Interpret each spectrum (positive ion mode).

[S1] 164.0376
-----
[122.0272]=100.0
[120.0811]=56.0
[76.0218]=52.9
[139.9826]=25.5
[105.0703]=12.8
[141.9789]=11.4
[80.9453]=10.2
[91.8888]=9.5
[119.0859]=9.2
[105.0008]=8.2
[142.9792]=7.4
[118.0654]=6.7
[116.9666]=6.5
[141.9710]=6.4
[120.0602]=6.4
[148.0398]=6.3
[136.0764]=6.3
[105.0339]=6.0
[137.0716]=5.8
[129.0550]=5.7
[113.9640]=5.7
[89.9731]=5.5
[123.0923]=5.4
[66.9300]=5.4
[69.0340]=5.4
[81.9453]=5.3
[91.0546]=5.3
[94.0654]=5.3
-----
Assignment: C5H10NO3S+; most likely C5H9NO3S as [M+H]+. No structure assigned. Confidence 1.00. RT 1.8 min.
Peaks: 69.0340 C4H5O+ | 76.0218 C2H6NS+ | 105.0008 C3H5O2S+ | 122.0272 C3H8NO2S+
Ranked candidates for C5H9NO3S [M+H]+: N-acetyl-l-cysteine, CC(=O)NC(CS)C(=O)O, p=0.35 | 2-acetamido-2-sulfanylpropanoic acid, CC(=O)NC(C)(S)C(=O)O, p=0.03 | none of these, p=0.62

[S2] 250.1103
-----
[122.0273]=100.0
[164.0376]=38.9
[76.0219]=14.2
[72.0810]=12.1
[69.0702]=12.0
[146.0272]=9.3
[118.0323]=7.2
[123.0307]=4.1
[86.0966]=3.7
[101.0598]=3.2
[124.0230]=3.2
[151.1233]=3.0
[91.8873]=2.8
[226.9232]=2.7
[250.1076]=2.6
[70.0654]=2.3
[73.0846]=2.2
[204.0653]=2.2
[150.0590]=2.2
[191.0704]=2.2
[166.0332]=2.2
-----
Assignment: C10H20NO4S+; most likely C10H19NO4S as [M+H]+. No structure assigned. Likely class: Carboxylic acids and derivatives. Confidence 0.95. RT 1.8 min.
Peaks: 69.0702 C5H9+ | 72.0810 C4H10N+ | 76.0219 C2H6NS+ | 118.0323 C4H8NOS+ | 122.0273 C3H8NO2S+ | 146.0272 C5H8NO2S+ | 164.0376 C5H10NO3S+
Ranked candidates for C10H19NO4S [M+H]+: N-acetylfelinine*, CC(=O)NC(CSC(C)(C)CCO)C(=O)O, p=0.17 | CC(=O)NC(CSCCC(C)(C)O)C(=O)O, p=0.04 | none of these, p=0.79

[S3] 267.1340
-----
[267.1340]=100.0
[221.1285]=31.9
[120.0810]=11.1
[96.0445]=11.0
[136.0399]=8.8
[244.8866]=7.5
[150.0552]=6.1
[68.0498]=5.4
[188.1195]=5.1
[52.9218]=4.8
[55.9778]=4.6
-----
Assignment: C13H19N2O4+; most likely C13H18N2O4 as [M+H]+. No structure assigned. Likely class: Carboxylic acids and derivatives. Confidence 0.84. RT 1.7 min.
Peaks: 68.0498 C4H6N+ | 96.0445 C5H6NO+ | 120.0810 C8H10N+ | 136.0399 C7H6NO2+ | 150.0552 C8H8NO2+ | 221.1285 C12H17N2O2+ | 267.1340 precursor

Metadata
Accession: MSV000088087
